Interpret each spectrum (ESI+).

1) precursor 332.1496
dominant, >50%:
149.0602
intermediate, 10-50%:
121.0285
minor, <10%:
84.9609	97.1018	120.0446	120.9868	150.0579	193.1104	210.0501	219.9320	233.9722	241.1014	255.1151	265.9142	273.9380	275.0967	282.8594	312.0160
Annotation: Ion formula C18H22NO5+; adduct and structure open. Estimated probability 0.98. Retention time: 1.1 min.
Peak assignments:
  149.0602 = C9H9O2+
  121.0285 = C7H5O2+
  120.0446 = C7H6NO+
  97.1018 = C7H13+

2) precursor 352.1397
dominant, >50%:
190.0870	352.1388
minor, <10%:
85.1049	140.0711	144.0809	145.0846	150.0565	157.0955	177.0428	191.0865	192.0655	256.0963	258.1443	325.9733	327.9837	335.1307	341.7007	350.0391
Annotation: Ion C17H22NO7+, likely [M+H]+ of C17H21NO7; structure open. Estimated probability 0.91. Retention time: 1.5 min.
Peak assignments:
  352.1388 = precursor
  256.0963 = C15H14NO3+ (loss of C2H8O4)
  192.0655 = C10H10NO3+
  191.0865 = C15H11+
  190.0870 = C11H12NO2+
  144.0809 = C10H10N+
  140.0711 = C7H10NO2+
Possible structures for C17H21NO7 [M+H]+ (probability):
  Cn1c(=O)cc(COC2OC(CO)C(O)C(O)C2O)c2ccccc21 (in silico) (9%)
  Cn1c(COC2OC(CO)C(O)C(O)C2O)cc(=O)c2ccccc21 (in silico) (8%)
  other (83%)

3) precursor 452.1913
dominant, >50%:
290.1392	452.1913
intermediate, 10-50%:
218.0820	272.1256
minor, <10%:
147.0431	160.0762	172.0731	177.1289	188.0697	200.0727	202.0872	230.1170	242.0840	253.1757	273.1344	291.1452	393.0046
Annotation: Ion C22H30NO9+, likely [M+H]+ of C22H29NO9; structure open. Class: Quinolines and derivatives. Estimated probability 0.93. Retention time: 1.6 min.
Peak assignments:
  452.1913 = precursor
  290.1392 = C16H20NO4+
  273.1344 = C13H21O6+
  272.1256 = C13H20O6+•
  230.1170 = C14H16NO2+
  218.0820 = C12H12NO3+
  202.0872 = C12H12NO2+
  160.0762 = C10H10NO+

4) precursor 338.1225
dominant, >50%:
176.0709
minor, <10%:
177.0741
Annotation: Ion C16H20NO7+, likely [M+H]+ of C16H19NO7; structure open. Estimated probability 0.98. Retention time: 1.8 min.
Peak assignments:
  176.0709 = C10H10NO2+
Possible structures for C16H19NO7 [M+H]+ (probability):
  Cn1c(=O)cc(OC2OC(CO)C(O)C(O)C2O)c2ccccc21 (in silico) (14%)
  other (86%)

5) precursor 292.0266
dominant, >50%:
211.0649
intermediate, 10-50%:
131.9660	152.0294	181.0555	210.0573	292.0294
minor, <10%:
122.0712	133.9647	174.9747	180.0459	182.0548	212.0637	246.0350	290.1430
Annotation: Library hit: Thiamethoxam; C8H10ClN5O3S; [M+H]+; c1(Cl)ncc(CN2COCN(C)C2=N[N+](=O)[O-])s1. Retention time: 1.9 min.
Peak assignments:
  292.0294 = precursor
  211.0649 = C8H11N4OS+ (loss of ClNO2)
  210.0573 = C8H10N4OS+•
  181.0555 = C7H9N4S+
  152.0294 = C5H11ClNS+
  122.0712 = C6H8N3+

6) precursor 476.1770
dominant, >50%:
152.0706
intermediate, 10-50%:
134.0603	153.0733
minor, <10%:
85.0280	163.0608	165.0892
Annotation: Ion formula C20H30NO12+; adduct and structure open. Class: Benzene and substituted derivatives. Estimated probability 1.00. Retention time: 2.1 min.
Peak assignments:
  152.0706 = C8H10NO2+
  134.0603 = C8H8NO+
  85.0280 = C4H5O2+

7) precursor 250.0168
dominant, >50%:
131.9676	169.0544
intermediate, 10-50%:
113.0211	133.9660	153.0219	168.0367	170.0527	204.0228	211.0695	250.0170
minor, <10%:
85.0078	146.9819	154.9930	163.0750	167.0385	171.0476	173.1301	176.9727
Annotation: C6H8ClN5O2S, seen as [M+H]+; assigned to Clothianidin, CN=C(NCc1cnc(Cl)s1)N[N+](=O)[O-]. Class: Azoles. Estimated probability 1.00. Retention time: 2.3 min.
Peak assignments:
  250.0170 = precursor
  169.0544 = C6H9N4S+ (loss of ClNO2)
  167.0385 = C6H7N4S+ (loss of H2ClNO2)
  131.9676 = C4H3ClNS+ (piece *Cc1cnc(Cl)s1)
Possible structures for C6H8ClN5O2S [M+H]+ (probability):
  Clothianidin, CN=C(NCc1cnc(Cl)s1)N[N+](=O)[O-] (100%)
  other (0%)

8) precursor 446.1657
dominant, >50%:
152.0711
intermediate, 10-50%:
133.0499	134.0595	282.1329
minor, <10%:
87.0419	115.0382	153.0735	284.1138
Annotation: Ion C19H28NO11+, likely [M+H]+ of C19H27NO11; structure open. Estimated probability 0.93. Retention time: 2.3 min.
Peak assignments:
  284.1138 = C13H18NO6+
  282.1329 = C14H20NO5+
  152.0711 = C8H10NO2+
  134.0595 = C8H8NO+
  133.0499 = C5H9O4+
  115.0382 = C5H7O3+
Possible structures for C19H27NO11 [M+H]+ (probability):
  Lucuminamide, NC(=O)C(OC1OC(COC2OCC(O)C(O)C2O)C(O)C(O)C1O)c1ccccc1 (7%)
  CNc1ccccc1C(=O)OC1OC(COC2OCC(O)C(O)C2O)C(O)C(O)C1O (in silico) (5%)
  CNc1ccccc1C(=O)OC1OC(COC2OCC(O)(CO)C2O)C(O)C(O)C1O (in silico) (3%)
  other (85%)

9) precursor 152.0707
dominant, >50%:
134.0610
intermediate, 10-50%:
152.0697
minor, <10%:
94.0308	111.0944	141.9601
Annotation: Ion formula C8H10NO2+; adduct and structure open. May be an in-source fragment. Estimated probability 1.00. Retention time: 2.4 min.
Peak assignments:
  152.0697 = precursor
  134.0610 = C8H8NO+ (loss of H2O)

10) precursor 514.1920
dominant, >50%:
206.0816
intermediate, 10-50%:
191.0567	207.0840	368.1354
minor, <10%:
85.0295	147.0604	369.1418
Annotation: Ion C23H32NO12+, likely [M+H]+ of C23H31NO12; structure open. Class: Quinolines and derivatives. Estimated probability 0.94. Retention time: 2.5 min.
Peak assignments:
  368.1354 = C17H22NO8+
  206.0816 = C11H12NO3+
Possible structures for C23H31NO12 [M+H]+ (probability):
  COc1cc(=O)n(C)c2c(OC3OC(COC4OC(C)C(O)C(O)C4O)C(O)C(O)C3O)cccc12 (in silico) (14%)
  other (86%)

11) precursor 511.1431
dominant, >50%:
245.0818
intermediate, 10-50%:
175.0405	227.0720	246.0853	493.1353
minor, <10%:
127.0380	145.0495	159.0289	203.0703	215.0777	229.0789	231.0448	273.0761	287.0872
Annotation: Ion formula C23H27O13+; adduct and structure open. Class: Coumarins and derivatives. Estimated probability 0.98. Retention time: 2.9 min.
Peak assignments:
  493.1353 = C23H25O12+ (loss of H2O)
  273.0761 = C15H13O5+
  245.0818 = C14H13O4+
  203.0703 = C12H11O3+

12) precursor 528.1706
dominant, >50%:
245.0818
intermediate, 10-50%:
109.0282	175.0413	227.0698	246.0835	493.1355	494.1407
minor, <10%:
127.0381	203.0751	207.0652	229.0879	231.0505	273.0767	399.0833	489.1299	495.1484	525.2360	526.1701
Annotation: Ion C23H30NO13+, likely [M+NH4]+ of C23H26O13; structure open. Estimated probability 0.96. Retention time: 2.9 min.
Peak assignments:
  493.1355 = C23H25O12+ (loss of H2O + NH3)
  273.0767 = C15H13O5+
  245.0818 = C14H13O4+
  231.0505 = C9H11O7+
  227.0698 = C14H11O3+
  207.0652 = C11H11O4+
  127.0381 = C6H7O3+
  109.0282 = C6H5O2+
Possible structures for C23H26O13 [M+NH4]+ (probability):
  CC1(C)Oc2ccc3ccc(=O)oc3c2C(O)C1OC1OC(COC(=O)CC(=O)O)C(O)C(O)C1O (in silico) (16%)
  other (84%)

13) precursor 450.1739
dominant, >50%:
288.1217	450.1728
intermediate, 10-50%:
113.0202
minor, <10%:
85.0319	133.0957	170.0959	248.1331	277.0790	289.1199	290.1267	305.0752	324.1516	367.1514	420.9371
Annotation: Ion C20H29NNaO9+, likely [M+Na]+ of C20H29NO9; structure open. Estimated probability 0.90. Retention time: 3.0 min.
Peak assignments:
  450.1728 = precursor
  288.1217 = C14H19NNaO4+
  170.0959 = C12H12N+
  113.0202 = C3H6NaO3+

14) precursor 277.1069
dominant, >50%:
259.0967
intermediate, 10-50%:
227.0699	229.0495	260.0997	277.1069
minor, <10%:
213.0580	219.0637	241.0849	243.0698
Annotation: Ion C15H17O5+, likely [M+H]+ of C15H16O5; structure open. Estimated probability 0.98. Retention time: 3.5 min.
Peak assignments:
  277.1069 = precursor
  259.0967 = C15H15O4+ (loss of H2O)
  229.0495 = C13H9O4+ (loss of C2H8O)
  227.0699 = C14H11O3+ (loss of CH6O2)

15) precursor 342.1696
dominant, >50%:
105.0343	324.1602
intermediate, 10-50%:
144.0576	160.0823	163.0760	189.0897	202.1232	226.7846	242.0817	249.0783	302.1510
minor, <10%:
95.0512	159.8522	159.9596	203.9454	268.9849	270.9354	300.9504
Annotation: Ion formula C20H24NO4+; adduct and structure open. Estimated probability 0.99. Retention time: 4.5 min.
Peak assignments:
  324.1602 = C20H22NO3+ (loss of H2O)
  302.1510 = C18H22O4+•
  242.0817 = C14H12NO3+
  202.1232 = C13H16NO+
  163.0760 = C10H11O2+
  144.0576 = C10H8O+•
  105.0343 = C7H5O+

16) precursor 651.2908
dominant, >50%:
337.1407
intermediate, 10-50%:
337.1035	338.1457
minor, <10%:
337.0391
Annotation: Ion formula C38H44NaO8+; adduct and structure open. Estimated probability 0.93. Retention time: 4.8 min.
Peak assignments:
  337.1407 = C19H22NaO4+

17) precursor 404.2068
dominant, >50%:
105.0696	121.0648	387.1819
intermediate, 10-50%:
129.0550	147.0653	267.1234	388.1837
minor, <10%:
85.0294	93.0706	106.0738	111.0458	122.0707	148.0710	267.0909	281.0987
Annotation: Ion C22H30NO6+, likely [M+NH4]+ of C22H26O6; structure open. Estimated probability 0.97. Retention time: 5.3 min.
Peak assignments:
  387.1819 = C22H27O6+ (loss of NH3)
  267.1234 = C14H19O5+
  147.0653 = C6H11O4+
  129.0550 = C6H9O3+
  121.0648 = C8H9O+
  105.0696 = C8H9+
Possible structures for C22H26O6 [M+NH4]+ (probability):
  Cc1ccc(C2OC3COC(c4ccc(C)cc4)OC3C(C(O)CO)O2)cc1 (47%)
  Cc1cccc(C2OC3COC(c4cccc(C)c4)OC3C(C(O)CO)O2)c1 (6%)
  Cc1ccccc1C1OC2COC(c3ccccc3C)OC2C(C(O)CO)O1 (5%)
  Cc1ccc(C2OCC(C3OC(c4ccc(C)cc4)OC3C(O)CO)O2)cc1 (4%)
  other (38%)

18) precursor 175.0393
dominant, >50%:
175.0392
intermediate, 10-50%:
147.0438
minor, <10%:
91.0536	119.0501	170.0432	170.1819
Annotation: Ion formula C10H7O3+; adduct and structure open. Estimated probability 1.00. Retention time: 5.5 min.
Peak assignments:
  175.0392 = precursor
  147.0438 = C9H7O2+ (loss of CO)
  119.0501 = C8H7O+ (loss of C2O2)

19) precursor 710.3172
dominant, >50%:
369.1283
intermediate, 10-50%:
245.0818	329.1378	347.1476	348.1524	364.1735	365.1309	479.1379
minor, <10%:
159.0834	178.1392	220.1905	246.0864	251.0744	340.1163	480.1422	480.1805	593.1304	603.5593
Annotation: Ion C38H48NO12+, likely [2M+NH4]+ of C19H22O6; structure open. Class: Coumarins and derivatives. This ion alone may not settle the call. Estimated probability 0.91. Retention time: 5.9 min.
Peak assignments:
  369.1283 = C28H17O+
  365.1309 = C14H23NO10+•
  348.1524 = C26H20O+•
  329.1378 = C19H21O5+
  245.0818 = C14H13O4+
  220.1905 = C11H26NO3+

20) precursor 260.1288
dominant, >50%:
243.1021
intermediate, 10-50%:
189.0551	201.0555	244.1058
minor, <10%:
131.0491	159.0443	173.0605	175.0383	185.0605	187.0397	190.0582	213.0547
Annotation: Ion formula C15H18NO3+; adduct and structure open. Class: Coumarins and derivatives. Estimated probability 0.98. Retention time: 6.1 min.
Peak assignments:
  243.1021 = C15H15O3+ (loss of NH3)
  201.0555 = C12H9O3+ (loss of C3H9N)
  189.0551 = C11H9O3+ (loss of C4H9N)
  187.0397 = C11H7O3+ (loss of C4H11N)
  175.0383 = C10H7O3+ (loss of C5H11N)
  173.0605 = C11H9O2+ (loss of C4H9NO)
  159.0443 = C10H7O2+
  131.0491 = C9H7O+

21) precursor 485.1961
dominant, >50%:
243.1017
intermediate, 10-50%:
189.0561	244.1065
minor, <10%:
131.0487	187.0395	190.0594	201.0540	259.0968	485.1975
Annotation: Ion formula C30H29O6+; adduct and structure open. This ion alone may not settle the call. Estimated probability 0.92. Retention time: 6.1 min.
Peak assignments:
  485.1975 = precursor
  259.0968 = C15H15O4+
  243.1017 = C15H15O3+
  201.0540 = C12H9O3+
  187.0395 = C11H7O3+
  131.0487 = C9H7O+

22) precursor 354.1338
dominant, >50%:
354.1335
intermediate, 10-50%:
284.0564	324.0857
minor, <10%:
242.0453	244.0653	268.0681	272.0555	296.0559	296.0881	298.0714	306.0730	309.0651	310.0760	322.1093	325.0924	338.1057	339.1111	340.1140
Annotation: Ion formula C20H20NO5+; adduct and structure open. Estimated probability 1.00. Retention time: 6.6 min.
Peak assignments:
  354.1335 = precursor
  339.1111 = C19H17NO5+•
  298.0714 = C16H12NO5+ (loss of C4H8)
  296.0559 = C16H10NO5+ (loss of C4H10)
  284.0564 = C15H10NO5+ (loss of C5H10)
  272.0555 = C14H10NO5+ (loss of C6H10)
  242.0453 = C13H8NO4+

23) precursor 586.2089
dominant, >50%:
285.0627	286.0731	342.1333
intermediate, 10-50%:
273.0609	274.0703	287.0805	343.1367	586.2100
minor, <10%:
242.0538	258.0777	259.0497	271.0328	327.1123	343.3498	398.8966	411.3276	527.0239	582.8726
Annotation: Ion C33H32NO9+, likely [M+H]+ of C33H31NO9; structure open. Class: Quinolines and derivatives. Estimated probability 0.90. Retention time: 6.8 min.
Peak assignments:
  586.2100 = precursor
  342.1333 = C19H20NO5+
  285.0627 = C15H11NO5+•
  274.0703 = C14H12NO5+
  273.0609 = C11H13O8+

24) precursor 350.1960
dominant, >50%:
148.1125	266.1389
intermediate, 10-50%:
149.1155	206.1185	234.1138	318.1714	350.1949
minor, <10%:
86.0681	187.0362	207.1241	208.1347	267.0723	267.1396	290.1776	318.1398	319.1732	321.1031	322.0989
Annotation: Ion C19H28NO5+, likely [M+H]+ of C19H27NO5; structure open. Class: Carboxylic acids and derivatives. Estimated probability 0.94. Retention time: 6.9 min.
Peak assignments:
  350.1949 = precursor
  318.1714 = C18H24NO4+ (loss of CH4O)
  266.1389 = C14H20NO4+ (loss of C5H8O)
  206.1185 = C12H16NO2+
  148.1125 = C10H14N+

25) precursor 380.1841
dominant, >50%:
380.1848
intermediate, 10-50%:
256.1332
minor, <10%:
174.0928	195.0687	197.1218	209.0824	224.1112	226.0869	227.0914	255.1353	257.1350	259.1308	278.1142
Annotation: Ion C21H27NNaO4+, likely [M+Na]+ of C21H27NO4; structure open. Class: Quinolines and derivatives. Estimated probability 0.90. Retention time: 7.5 min.
Peak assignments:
  380.1848 = precursor
  256.1332 = C16H18NO2+
  227.0914 = C12H14NNaO2+•
  226.0869 = C14H12NO2+

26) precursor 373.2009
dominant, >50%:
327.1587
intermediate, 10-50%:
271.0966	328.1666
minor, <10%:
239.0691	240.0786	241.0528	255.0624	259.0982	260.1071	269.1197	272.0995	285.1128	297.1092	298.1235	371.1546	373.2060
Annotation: Ion C22H29O5+, likely [M+H]+ of C22H28O5; structure open. Class: Coumarins and derivatives. Estimated probability 0.95. Retention time: 7.6 min.
Peak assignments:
  328.1666 = C20H24O4+•
  327.1587 = C20H23O4+ (loss of C2H6O)
  285.1128 = C17H17O4+ (loss of C5H12O)
  271.0966 = C16H15O4+

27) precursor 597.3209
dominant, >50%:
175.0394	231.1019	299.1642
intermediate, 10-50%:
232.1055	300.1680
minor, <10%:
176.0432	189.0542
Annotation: Ion formula C38H45O6+; adduct and structure open. Class: Coumarins and derivatives. Estimated probability 0.96. Retention time: 8.1 min.
Peak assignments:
  299.1642 = C19H23O3+
  231.1019 = C14H15O3+
  175.0394 = C10H7O3+

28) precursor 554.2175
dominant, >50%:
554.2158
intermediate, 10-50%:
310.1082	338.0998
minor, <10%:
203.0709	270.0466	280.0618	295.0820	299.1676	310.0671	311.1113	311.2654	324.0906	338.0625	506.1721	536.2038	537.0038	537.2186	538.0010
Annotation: Formula C26H28FN7O6 ([M+H]+), rings plus double bonds: 16. No structure assigned. Retention time: 8.3 min.
Peak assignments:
  554.2158 = precursor
  536.2038 = C26H27FN7O5+ (loss of H2O)
  506.1721 = C25H23FN6O5+•
  338.0998 = C15H12N7O3+
  338.0625 = C14H8N7O4+
  310.0671 = C10H10N6O6+•
  295.0820 = C15H11N4O3+

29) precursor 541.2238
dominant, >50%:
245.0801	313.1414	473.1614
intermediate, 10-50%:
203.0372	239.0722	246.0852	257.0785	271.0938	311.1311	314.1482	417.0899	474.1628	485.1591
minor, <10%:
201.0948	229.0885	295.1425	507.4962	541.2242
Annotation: No confident match or formula. Retention time: 8.4 min.

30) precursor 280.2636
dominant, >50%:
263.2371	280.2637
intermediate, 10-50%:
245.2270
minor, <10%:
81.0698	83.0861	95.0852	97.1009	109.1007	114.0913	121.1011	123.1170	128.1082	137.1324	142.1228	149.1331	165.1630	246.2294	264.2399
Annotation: Ion formula C18H34NO+; adduct and structure open. Estimated probability 1.00. Retention time: 8.7 min.
Peak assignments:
  280.2637 = precursor
  263.2371 = C18H31O+ (loss of NH3)
  245.2270 = C18H29+ (loss of H2O + NH3)
  165.1630 = C12H21+
  149.1331 = C11H17+
  142.1228 = C8H16NO+
  137.1324 = C10H17+
  123.1170 = C9H15+
  121.1011 = C9H13+
  114.0913 = C6H12NO+
  109.1007 = C8H13+
  97.1009 = C7H13+
  95.0852 = C7H11+
  83.0861 = C6H11+
  81.0698 = C6H9+

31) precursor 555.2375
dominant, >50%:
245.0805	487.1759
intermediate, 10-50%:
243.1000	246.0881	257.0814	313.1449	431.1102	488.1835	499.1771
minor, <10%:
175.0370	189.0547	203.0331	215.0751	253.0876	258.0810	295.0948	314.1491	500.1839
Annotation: Ion C34H35O7+, likely [M+H]+ of C34H34O7; structure open. Estimated probability 0.91. Retention time: 9.6 min.
Peak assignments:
  499.1771 = C30H27O7+ (loss of C4H8)
  488.1835 = C29H28O7+•
  487.1759 = C29H27O7+ (loss of C5H8)
  313.1449 = C19H21O4+
  257.0814 = C15H13O4+
  246.0881 = C14H14O4+•
  245.0805 = C14H13O4+
  203.0331 = C11H7O4+
  189.0547 = C11H9O3+

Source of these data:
Source: Citrus sinensis
MS platform: maXis 4G
Preparation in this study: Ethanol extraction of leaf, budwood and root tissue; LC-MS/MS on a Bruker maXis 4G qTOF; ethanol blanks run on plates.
Disease rating: 4
Extract: ethanol
Genotype: rootstock 897 (Cleo x Flying Dragon Trifoliate)
Setting: orchard grove
Material: Roots
Strain: Ruby Red scion
Health: Sick
Study: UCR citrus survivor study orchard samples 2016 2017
